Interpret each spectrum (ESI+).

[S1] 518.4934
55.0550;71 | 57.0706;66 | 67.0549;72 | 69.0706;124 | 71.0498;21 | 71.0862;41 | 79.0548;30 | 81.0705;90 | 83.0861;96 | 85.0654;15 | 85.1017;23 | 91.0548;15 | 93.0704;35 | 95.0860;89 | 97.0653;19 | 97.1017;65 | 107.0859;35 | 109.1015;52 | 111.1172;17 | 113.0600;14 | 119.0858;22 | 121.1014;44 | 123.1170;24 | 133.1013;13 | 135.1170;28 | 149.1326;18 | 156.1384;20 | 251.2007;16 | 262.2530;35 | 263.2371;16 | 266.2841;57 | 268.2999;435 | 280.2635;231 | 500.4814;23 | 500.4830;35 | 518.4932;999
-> The ion is C34H64NO2+. (p = 0.96). Collision energy 30.
Peak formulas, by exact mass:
- 518.4932 precursor
- 500.4830 C34H62NO+ (H2O lost)
- 280.2635 C18H34NO+
- 268.2999 C18H38N+
- 266.2841 C18H36N+
- 262.2530 C18H32N+
- 156.1384 C9H18NO+
- 149.1326 C11H17+
- 135.1170 C10H15+
- 123.1170 C9H15+
- 121.1014 C9H13+
- 119.0858 C9H11+
- 109.1015 C8H13+
- 107.0859 C8H11+
- 97.1017 C7H13+
- 97.0653 C6H9O+
- 95.0860 C7H11+
- 93.0704 C7H9+
- 85.1017 C6H13+
- 83.0861 C6H11+
- 81.0705 C6H9+
- 79.0548 C6H7+
- 71.0862 C5H11+
- 71.0498 C4H7O+
- 69.0706 C5H9+
- 67.0549 C5H7+
- 57.0706 C4H9+
- 55.0550 C4H7+

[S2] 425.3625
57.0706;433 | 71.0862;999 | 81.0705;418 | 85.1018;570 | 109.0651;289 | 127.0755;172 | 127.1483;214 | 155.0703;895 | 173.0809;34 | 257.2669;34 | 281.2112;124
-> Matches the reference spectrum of DINCH. Formula C26H48O4, ion [M+H]+, structure CC(C)CCCCCCOC(=O)C1CCCCC1C(=O)OCCCCCCC(C)C. Collision energy 30.
Peak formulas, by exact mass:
- 281.2112 C17H29O3+
- 155.0703 C8H11O3+
- 127.1483 C9H19+
- 127.0755 C7H11O2+
- 109.0651 C7H9O+
- 85.1018 C6H13+
- 81.0705 C6H9+
- 71.0862 C5H11+
- 57.0706 C4H9+

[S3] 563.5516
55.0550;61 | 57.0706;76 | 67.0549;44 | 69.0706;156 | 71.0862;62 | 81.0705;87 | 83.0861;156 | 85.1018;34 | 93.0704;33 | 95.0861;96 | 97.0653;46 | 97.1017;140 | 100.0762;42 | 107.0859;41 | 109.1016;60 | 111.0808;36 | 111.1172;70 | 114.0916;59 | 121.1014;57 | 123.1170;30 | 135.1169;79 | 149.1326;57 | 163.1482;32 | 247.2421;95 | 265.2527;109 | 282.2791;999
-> The ion is C36H71N2O2+. (p = 1.00). Collision energy 30.
Peak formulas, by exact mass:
- 282.2791 C18H36NO+
- 265.2527 C18H33O+
- 247.2421 C18H31+
- 149.1326 C11H17+
- 135.1169 C10H15+
- 121.1014 C9H13+
- 114.0916 C6H12NO+
- 111.1172 C8H15+
- 109.1016 C8H13+
- 107.0859 C8H11+
- 100.0762 C5H10NO+
- 97.1017 C7H13+
- 97.0653 C6H9O+
- 95.0861 C7H11+
- 83.0861 C6H11+
- 81.0705 C6H9+
- 71.0862 C5H11+
- 69.0706 C5H9+
- 67.0549 C5H7+
- 57.0706 C4H9+
- 55.0550 C4H7+

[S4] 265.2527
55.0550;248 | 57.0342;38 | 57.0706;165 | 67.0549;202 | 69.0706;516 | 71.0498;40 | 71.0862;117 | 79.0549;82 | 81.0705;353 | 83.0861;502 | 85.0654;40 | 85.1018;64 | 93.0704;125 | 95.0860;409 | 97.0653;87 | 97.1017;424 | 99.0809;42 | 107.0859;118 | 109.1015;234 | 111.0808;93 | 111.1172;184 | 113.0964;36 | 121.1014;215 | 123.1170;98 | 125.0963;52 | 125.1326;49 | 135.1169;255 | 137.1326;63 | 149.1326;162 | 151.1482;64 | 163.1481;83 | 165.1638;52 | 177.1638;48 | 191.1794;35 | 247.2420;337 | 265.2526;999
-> C18H33O+; most likely C18H34O2 as [M+H-H2O]+. No structure assigned. (p = 0.93). Collision energy 30.
Peak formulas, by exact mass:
- 265.2526 precursor
- 247.2420 C18H31+ (H2O lost)
- 191.1794 C14H23+ (C4H10O lost)
- 177.1638 C13H21+ (C5H12O lost)
- 165.1638 C12H21+
- 163.1481 C12H19+
- 151.1482 C11H19+
- 149.1326 C11H17+
- 137.1326 C10H17+
- 135.1169 C10H15+
- 125.1326 C9H17+
- 125.0963 C8H13O+
- 123.1170 C9H15+
- 121.1014 C9H13+
- 113.0964 C7H13O+
- 111.1172 C8H15+
- 111.0808 C7H11O+
- 109.1015 C8H13+
- 107.0859 C8H11+
- 99.0809 C6H11O+
- 97.1017 C7H13+
- 97.0653 C6H9O+
- 95.0860 C7H11+
- 93.0704 C7H9+
- 85.1018 C6H13+
- 85.0654 C5H9O+
- 83.0861 C6H11+
- 81.0705 C6H9+
- 79.0549 C6H7+
- 71.0862 C5H11+
- 71.0498 C4H7O+
- 69.0706 C5H9+
- 67.0549 C5H7+
- 57.0706 C4H9+
- 57.0342 C3H5O+
- 55.0550 C4H7+

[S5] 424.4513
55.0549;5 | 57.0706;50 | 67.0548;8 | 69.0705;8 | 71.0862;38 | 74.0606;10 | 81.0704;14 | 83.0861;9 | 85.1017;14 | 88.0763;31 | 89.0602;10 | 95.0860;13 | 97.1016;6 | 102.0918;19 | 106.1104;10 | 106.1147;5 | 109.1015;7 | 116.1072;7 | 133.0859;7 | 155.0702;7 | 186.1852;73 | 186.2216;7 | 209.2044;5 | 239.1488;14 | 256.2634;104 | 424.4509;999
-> C28H58NO+; most likely C28H57NO as [M+H]+. No structure assigned. (p = 0.95). Collision energy 30.
Peak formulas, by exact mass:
- 424.4509 precursor
- 256.2634 C16H34NO+
- 186.2216 C12H28N+
- 186.1852 C11H24NO+
- 116.1072 C6H14NO+
- 109.1015 C8H13+
- 102.0918 C5H12NO+
- 97.1016 C7H13+
- 95.0860 C7H11+
- 88.0763 C4H10NO+
- 85.1017 C6H13+
- 83.0861 C6H11+
- 81.0704 C6H9+
- 74.0606 C3H8NO+
- 71.0862 C5H11+
- 69.0705 C5H9+
- 67.0548 C5H7+
- 57.0706 C4H9+
- 55.0549 C4H7+
Possible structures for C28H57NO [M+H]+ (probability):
- 50% N-dodecylhexadecanamide, CCCCCCCCCCCCCCCC(=O)NCCCCCCCCCCCC
- 3% CCCCCCCCCCCCNC(=O)CCCCCCCCCCCCC(C)C (in silico)
- 47% not listed

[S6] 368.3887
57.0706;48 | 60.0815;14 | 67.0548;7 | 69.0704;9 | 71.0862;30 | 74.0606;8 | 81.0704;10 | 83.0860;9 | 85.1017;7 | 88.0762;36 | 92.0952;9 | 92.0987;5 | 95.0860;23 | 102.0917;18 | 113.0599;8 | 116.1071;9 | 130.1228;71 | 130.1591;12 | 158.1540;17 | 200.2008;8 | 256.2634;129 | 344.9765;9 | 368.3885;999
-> C24H50NO+; most likely C24H49NO as [M+H]+. No structure assigned. (p = 0.98). Collision energy 30.
Peak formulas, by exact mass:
- 368.3885 precursor
- 256.2634 C16H34NO+
- 200.2008 C12H26NO+
- 158.1540 C9H20NO+
- 130.1591 C8H20N+
- 130.1228 C7H16NO+
- 116.1071 C6H14NO+
- 102.0917 C5H12NO+
- 95.0860 C7H11+
- 88.0762 C4H10NO+
- 85.1017 C6H13+
- 83.0860 C6H11+
- 81.0704 C6H9+
- 74.0606 C3H8NO+
- 71.0862 C5H11+
- 69.0704 C5H9+
- 67.0548 C5H7+
- 60.0815 C3H10N+
- 57.0706 C4H9+
Possible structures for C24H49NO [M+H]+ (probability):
- 45% N-octylhexadecanamide, CCCCCCCCCCCCCCCC(=O)NCCCCCCCC
- 11% 14-methyl-N-octylpentadecanamide, CCCCCCCCNC(=O)CCCCCCCCCCCCC(C)C
- 5% N-dodecyldodecanamide, CCCCCCCCCCCCNC(=O)CCCCCCCCCCC
- 39% not listed

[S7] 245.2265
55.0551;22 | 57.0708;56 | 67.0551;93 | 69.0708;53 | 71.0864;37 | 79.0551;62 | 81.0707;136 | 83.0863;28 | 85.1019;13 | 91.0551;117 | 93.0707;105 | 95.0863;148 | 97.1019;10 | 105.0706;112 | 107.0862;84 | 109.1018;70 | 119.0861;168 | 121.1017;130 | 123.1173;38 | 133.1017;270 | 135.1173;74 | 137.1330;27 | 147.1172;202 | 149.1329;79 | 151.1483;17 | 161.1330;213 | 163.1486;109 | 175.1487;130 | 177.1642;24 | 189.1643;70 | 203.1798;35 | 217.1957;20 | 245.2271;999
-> The ion is C18H29+. Possibly formed in the source. (p = 1.00). Collision energy 30.
Peak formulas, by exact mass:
- 245.2271 precursor
- 217.1957 C16H25+ (C2H4 lost)
- 203.1798 C15H23+ (C3H6 lost)
- 189.1643 C14H21+ (C4H8 lost)
- 177.1642 C13H21+ (C5H8 lost)
- 175.1487 C13H19+ (C5H10 lost)
- 163.1486 C12H19+ (C6H10 lost)
- 161.1330 C12H17+ (C6H12 lost)
- 151.1483 C11H19+ (C7H10 lost)
- 149.1329 C11H17+ (C7H12 lost)
- 147.1172 C11H15+ (C7H14 lost)
- 137.1330 C10H17+
- 135.1173 C10H15+
- 133.1017 C10H13+
- 123.1173 C9H15+
- 121.1017 C9H13+
- 119.0861 C9H11+
- 109.1018 C8H13+
- 107.0862 C8H11+
- 105.0706 C8H9+
- 95.0863 C7H11+
- 93.0707 C7H9+
- 91.0551 C7H7+
- 85.1019 C6H13+
- 83.0863 C6H11+
- 81.0707 C6H9+
- 79.0551 C6H7+
- 71.0864 C5H11+
- 69.0708 C5H9+
- 67.0551 C5H7+
- 57.0708 C4H9+
- 55.0551 C4H7+

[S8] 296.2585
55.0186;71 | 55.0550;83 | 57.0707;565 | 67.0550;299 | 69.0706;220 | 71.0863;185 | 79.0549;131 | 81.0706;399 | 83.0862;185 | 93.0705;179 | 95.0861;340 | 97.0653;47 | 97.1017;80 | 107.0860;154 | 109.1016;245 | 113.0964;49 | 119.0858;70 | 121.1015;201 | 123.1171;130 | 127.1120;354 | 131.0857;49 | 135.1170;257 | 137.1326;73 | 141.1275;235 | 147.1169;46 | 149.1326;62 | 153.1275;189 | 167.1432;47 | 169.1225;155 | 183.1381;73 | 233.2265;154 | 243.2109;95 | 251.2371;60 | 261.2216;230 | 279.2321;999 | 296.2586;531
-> The ion is C18H34NO2+. (p = 0.99). Collision energy 30.
Peak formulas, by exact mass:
- 296.2586 precursor
- 279.2321 C18H31O2+ (NH3 lost)
- 261.2216 C18H29O+ (H2O + NH3 lost)
- 251.2371 C17H31O+ (CH3NO lost)
- 243.2109 C18H27+ (2 H2O + NH3 lost)
- 233.2265 C17H29+ (CH5NO2 lost)
- 183.1381 C11H19O2+
- 169.1225 C10H17O2+
- 167.1432 C11H19O+
- 153.1275 C10H17O+
- 149.1326 C11H17+
- 147.1169 C11H15+
- 141.1275 C9H17O+
- 137.1326 C10H17+
- 135.1170 C10H15+
- 131.0857 C10H11+
- 127.1120 C8H15O+
- 123.1171 C9H15+
- 121.1015 C9H13+
- 119.0858 C9H11+
- 113.0964 C7H13O+
- 109.1016 C8H13+
- 107.0860 C8H11+
- 97.1017 C7H13+
- 97.0653 C6H9O+
- 95.0861 C7H11+
- 93.0705 C7H9+
- 83.0862 C6H11+
- 81.0706 C6H9+
- 79.0549 C6H7+
- 71.0863 C5H11+
- 69.0706 C5H9+
- 67.0550 C5H7+
- 57.0707 C4H9+
- 55.0550 C4H7+
- 55.0186 C3H3O+

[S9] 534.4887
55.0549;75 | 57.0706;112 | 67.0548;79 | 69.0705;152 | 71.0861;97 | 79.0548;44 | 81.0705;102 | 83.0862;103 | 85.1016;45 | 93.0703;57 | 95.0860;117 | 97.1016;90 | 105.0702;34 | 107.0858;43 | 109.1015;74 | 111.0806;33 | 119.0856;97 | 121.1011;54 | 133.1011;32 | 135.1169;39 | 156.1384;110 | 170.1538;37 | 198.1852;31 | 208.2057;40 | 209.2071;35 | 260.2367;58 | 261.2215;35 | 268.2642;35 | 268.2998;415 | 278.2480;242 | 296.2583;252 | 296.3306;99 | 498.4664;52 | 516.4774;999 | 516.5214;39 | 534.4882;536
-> Tentative composition C34H64NO3+. (p = 0.70). Collision energy 30.
Peak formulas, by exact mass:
- 534.4882 precursor
- 516.4774 C34H62NO2+ (H2O lost)
- 296.2583 C18H34NO2+
- 278.2480 C18H32NO+
- 268.2998 C18H38N+
- 156.1384 C9H18NO+
- 121.1011 C9H13+
- 119.0856 C9H11+
- 109.1015 C8H13+
- 107.0858 C8H11+
- 97.1016 C7H13+
- 95.0860 C7H11+
- 93.0703 C7H9+
- 85.1016 C6H13+
- 83.0862 C6H11+
- 81.0705 C6H9+
- 79.0548 C6H7+
- 71.0861 C5H11+
- 69.0705 C5H9+
- 67.0548 C5H7+
- 57.0706 C4H9+
- 55.0549 C4H7+

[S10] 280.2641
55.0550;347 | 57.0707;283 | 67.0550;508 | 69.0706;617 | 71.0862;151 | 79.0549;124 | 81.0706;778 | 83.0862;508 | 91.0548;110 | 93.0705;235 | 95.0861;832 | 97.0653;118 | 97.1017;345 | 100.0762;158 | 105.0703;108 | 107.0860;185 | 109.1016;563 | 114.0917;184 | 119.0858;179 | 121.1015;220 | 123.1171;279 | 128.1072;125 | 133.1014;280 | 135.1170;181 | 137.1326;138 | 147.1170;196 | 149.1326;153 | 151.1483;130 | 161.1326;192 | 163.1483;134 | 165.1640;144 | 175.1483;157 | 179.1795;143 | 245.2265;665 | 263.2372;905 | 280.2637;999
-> The ion is C18H34NO+. Possibly formed in the source. (p = 1.00). Collision energy 30.
Peak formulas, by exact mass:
- 280.2637 precursor
- 263.2372 C18H31O+ (NH3 lost)
- 245.2265 C18H29+ (H2O + NH3 lost)
- 179.1795 C13H23+
- 165.1640 C12H21+
- 163.1483 C12H19+
- 151.1483 C11H19+
- 149.1326 C11H17+
- 147.1170 C11H15+
- 137.1326 C10H17+
- 135.1170 C10H15+
- 133.1014 C10H13+
- 128.1072 C7H14NO+
- 123.1171 C9H15+
- 121.1015 C9H13+
- 119.0858 C9H11+
- 114.0917 C6H12NO+
- 109.1016 C8H13+
- 107.0860 C8H11+
- 105.0703 C8H9+
- 100.0762 C5H10NO+
- 97.1017 C7H13+
- 97.0653 C6H9O+
- 95.0861 C7H11+
- 93.0705 C7H9+
- 91.0548 C7H7+
- 83.0862 C6H11+
- 81.0706 C6H9+
- 79.0549 C6H7+
- 71.0862 C5H11+
- 69.0706 C5H9+
- 67.0550 C5H7+
- 57.0707 C4H9+
- 55.0550 C4H7+

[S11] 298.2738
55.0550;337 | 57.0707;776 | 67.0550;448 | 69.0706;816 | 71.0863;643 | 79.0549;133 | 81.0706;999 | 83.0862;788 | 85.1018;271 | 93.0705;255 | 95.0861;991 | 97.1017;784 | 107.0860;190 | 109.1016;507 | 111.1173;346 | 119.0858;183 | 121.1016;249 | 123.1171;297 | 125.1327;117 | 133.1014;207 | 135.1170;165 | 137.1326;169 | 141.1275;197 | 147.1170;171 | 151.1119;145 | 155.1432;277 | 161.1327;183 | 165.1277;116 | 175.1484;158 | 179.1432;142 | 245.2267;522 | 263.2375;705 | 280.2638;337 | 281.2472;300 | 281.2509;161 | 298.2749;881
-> The ion is C18H36NO2+. (p = 1.00). Collision energy 30.
Peak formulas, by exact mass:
- 298.2749 precursor
- 281.2472 C18H33O2+ (NH3 lost)
- 280.2638 C18H34NO+ (H2O lost)
- 263.2375 C18H31O+ (H2O + NH3 lost)
- 245.2267 C18H29+ (2 H2O + NH3 lost)
- 161.1327 C12H17+
- 155.1432 C10H19O+
- 151.1119 C10H15O+
- 147.1170 C11H15+
- 141.1275 C9H17O+
- 137.1326 C10H17+
- 135.1170 C10H15+
- 133.1014 C10H13+
- 125.1327 C9H17+
- 123.1171 C9H15+
- 121.1016 C9H13+
- 119.0858 C9H11+
- 111.1173 C8H15+
- 109.1016 C8H13+
- 107.0860 C8H11+
- 97.1017 C7H13+
- 95.0861 C7H11+
- 93.0705 C7H9+
- 85.1018 C6H13+
- 83.0862 C6H11+
- 81.0706 C6H9+
- 79.0549 C6H7+
- 71.0863 C5H11+
- 69.0706 C5H9+
- 67.0550 C5H7+
- 57.0707 C4H9+
- 55.0550 C4H7+

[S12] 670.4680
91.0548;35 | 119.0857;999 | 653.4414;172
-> Tentative composition C40H64NO7+. (p = 0.77). Collision energy 30.
Peak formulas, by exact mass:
- 653.4414 C40H61O7+ (NH3 lost)
- 119.0857 C9H11+

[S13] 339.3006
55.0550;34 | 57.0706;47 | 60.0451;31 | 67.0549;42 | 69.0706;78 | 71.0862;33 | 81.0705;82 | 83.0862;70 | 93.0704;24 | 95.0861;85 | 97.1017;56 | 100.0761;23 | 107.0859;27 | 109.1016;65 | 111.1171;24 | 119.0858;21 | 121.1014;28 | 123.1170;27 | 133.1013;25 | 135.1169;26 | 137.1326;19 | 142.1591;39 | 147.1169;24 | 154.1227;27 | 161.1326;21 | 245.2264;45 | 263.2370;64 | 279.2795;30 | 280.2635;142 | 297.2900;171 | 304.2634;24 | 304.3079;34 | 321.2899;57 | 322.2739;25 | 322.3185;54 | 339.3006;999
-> The ion is C20H39N2O2+. This ion alone may not settle the call. (p = 0.95). Collision energy 30.
Peak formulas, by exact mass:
- 339.3006 precursor
- 322.2739 C20H36NO2+ (NH3 lost)
- 321.2899 C20H37N2O+ (H2O lost)
- 304.2634 C20H34NO+ (H2O + NH3 lost)
- 297.2900 C18H37N2O+ (C2H2O lost)
- 280.2635 C18H34NO+ (C2H5NO lost)
- 279.2795 C18H35N2+ (C2H4O2 lost)
- 263.2370 C18H31O+ (C2H8N2O lost)
- 245.2264 C18H29+ (C2H10N2O2 lost)
- 161.1326 C12H17+
- 154.1227 C9H16NO+
- 147.1169 C11H15+
- 142.1591 C9H20N+
- 137.1326 C10H17+
- 135.1169 C10H15+
- 133.1013 C10H13+
- 123.1170 C9H15+
- 121.1014 C9H13+
- 119.0858 C9H11+
- 111.1171 C8H15+
- 109.1016 C8H13+
- 107.0859 C8H11+
- 100.0761 C5H10NO+
- 97.1017 C7H13+
- 95.0861 C7H11+
- 93.0704 C7H9+
- 83.0862 C6H11+
- 81.0705 C6H9+
- 71.0862 C5H11+
- 69.0706 C5H9+
- 67.0549 C5H7+
- 60.0451 C2H6NO+
- 57.0706 C4H9+
- 55.0550 C4H7+

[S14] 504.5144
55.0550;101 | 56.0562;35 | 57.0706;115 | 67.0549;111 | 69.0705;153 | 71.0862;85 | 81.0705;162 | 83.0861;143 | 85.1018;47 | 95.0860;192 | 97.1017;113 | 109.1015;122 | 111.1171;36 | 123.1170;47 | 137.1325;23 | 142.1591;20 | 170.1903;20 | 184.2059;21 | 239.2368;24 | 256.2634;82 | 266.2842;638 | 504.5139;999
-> The ion is C34H66NO+. Possibly formed in the source. (p = 0.98). Collision energy 30.
Peak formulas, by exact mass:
- 504.5139 precursor
- 266.2842 C18H36N+
- 256.2634 C16H34NO+
- 123.1170 C9H15+
- 111.1171 C8H15+
- 109.1015 C8H13+
- 97.1017 C7H13+
- 95.0860 C7H11+
- 85.1018 C6H13+
- 83.0861 C6H11+
- 81.0705 C6H9+
- 71.0862 C5H11+
- 69.0705 C5H9+
- 67.0549 C5H7+
- 57.0706 C4H9+
- 55.0550 C4H7+

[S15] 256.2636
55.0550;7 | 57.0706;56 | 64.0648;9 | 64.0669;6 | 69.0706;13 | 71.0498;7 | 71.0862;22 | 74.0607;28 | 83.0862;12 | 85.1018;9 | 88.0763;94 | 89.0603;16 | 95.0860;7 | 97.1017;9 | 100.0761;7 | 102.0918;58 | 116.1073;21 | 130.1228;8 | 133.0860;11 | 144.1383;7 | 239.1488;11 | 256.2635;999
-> The ion is C16H34NO+. Possibly formed in the source. (p = 1.00). Collision energy 30.
Peak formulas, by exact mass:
- 256.2635 precursor
- 144.1383 C8H18NO+
- 130.1228 C7H16NO+
- 116.1073 C6H14NO+
- 102.0918 C5H12NO+
- 100.0761 C5H10NO+
- 97.1017 C7H13+
- 95.0860 C7H11+
- 88.0763 C4H10NO+
- 85.1018 C6H13+
- 83.0862 C6H11+
- 74.0607 C3H8NO+
- 71.0862 C5H11+
- 71.0498 C4H7O+
- 69.0706 C5H9+
- 57.0706 C4H9+
- 55.0550 C4H7+

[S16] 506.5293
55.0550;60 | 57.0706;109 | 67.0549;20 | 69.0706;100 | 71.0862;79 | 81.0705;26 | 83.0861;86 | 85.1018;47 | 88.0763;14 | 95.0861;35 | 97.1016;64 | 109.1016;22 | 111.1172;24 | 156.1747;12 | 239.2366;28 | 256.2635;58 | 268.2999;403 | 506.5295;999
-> The ion is C34H68NO+. (p = 1.00). Collision energy 30.
Peak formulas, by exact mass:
- 506.5295 precursor
- 268.2999 C18H38N+
- 256.2635 C16H34NO+
- 239.2366 C16H31O+
- 111.1172 C8H15+
- 109.1016 C8H13+
- 97.1016 C7H13+
- 95.0861 C7H11+
- 85.1018 C6H13+
- 83.0861 C6H11+
- 81.0705 C6H9+
- 71.0862 C5H11+
- 69.0706 C5H9+
- 67.0549 C5H7+
- 57.0706 C4H9+
- 55.0550 C4H7+

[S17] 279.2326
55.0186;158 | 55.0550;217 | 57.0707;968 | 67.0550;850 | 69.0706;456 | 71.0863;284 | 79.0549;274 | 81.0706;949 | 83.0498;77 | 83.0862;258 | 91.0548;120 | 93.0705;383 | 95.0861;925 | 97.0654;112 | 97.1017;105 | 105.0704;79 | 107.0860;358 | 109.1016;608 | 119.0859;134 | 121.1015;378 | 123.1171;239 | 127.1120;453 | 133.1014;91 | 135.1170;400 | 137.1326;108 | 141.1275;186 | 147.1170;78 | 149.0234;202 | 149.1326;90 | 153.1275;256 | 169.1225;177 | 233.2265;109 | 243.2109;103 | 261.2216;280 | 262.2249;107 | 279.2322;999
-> The ion is C18H31O2+. (p = 1.00). Collision energy 30.
Peak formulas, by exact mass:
- 279.2322 precursor
- 261.2216 C18H29O+ (H2O lost)
- 243.2109 C18H27+ (2 H2O lost)
- 233.2265 C17H29+ (CH2O2 lost)
- 169.1225 C10H17O2+
- 153.1275 C10H17O+
- 149.1326 C11H17+
- 147.1170 C11H15+
- 141.1275 C9H17O+
- 137.1326 C10H17+
- 135.1170 C10H15+
- 133.1014 C10H13+
- 127.1120 C8H15O+
- 123.1171 C9H15+
- 121.1015 C9H13+
- 119.0859 C9H11+
- 109.1016 C8H13+
- 107.0860 C8H11+
- 105.0704 C8H9+
- 97.1017 C7H13+
- 97.0654 C6H9O+
- 95.0861 C7H11+
- 93.0705 C7H9+
- 91.0548 C7H7+
- 83.0862 C6H11+
- 83.0498 C5H7O+
- 81.0706 C6H9+
- 79.0549 C6H7+
- 71.0863 C5H11+
- 69.0706 C5H9+
- 67.0550 C5H7+
- 57.0707 C4H9+
- 55.0550 C4H7+
- 55.0186 C3H3O+

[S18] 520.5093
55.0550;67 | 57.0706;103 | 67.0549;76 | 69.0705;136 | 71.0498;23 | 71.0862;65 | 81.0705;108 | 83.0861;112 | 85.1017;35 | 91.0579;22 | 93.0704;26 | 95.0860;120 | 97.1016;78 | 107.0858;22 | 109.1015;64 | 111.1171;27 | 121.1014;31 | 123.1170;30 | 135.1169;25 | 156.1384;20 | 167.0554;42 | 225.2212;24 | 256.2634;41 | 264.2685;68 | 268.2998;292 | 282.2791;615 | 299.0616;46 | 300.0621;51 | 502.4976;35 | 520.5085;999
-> The ion is C34H66NO2+. (p = 0.99). Collision energy 30.
Peak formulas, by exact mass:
- 520.5085 precursor
- 282.2791 C18H36NO+
- 268.2998 C18H38N+
- 264.2685 C18H34N+
- 256.2634 C16H34NO+
- 135.1169 C10H15+
- 123.1170 C9H15+
- 121.1014 C9H13+
- 111.1171 C8H15+
- 109.1015 C8H13+
- 97.1016 C7H13+
- 95.0860 C7H11+
- 93.0704 C7H9+
- 85.1017 C6H13+
- 83.0861 C6H11+
- 81.0705 C6H9+
- 71.0862 C5H11+
- 69.0705 C5H9+
- 67.0549 C5H7+
- 57.0706 C4H9+
- 55.0550 C4H7+
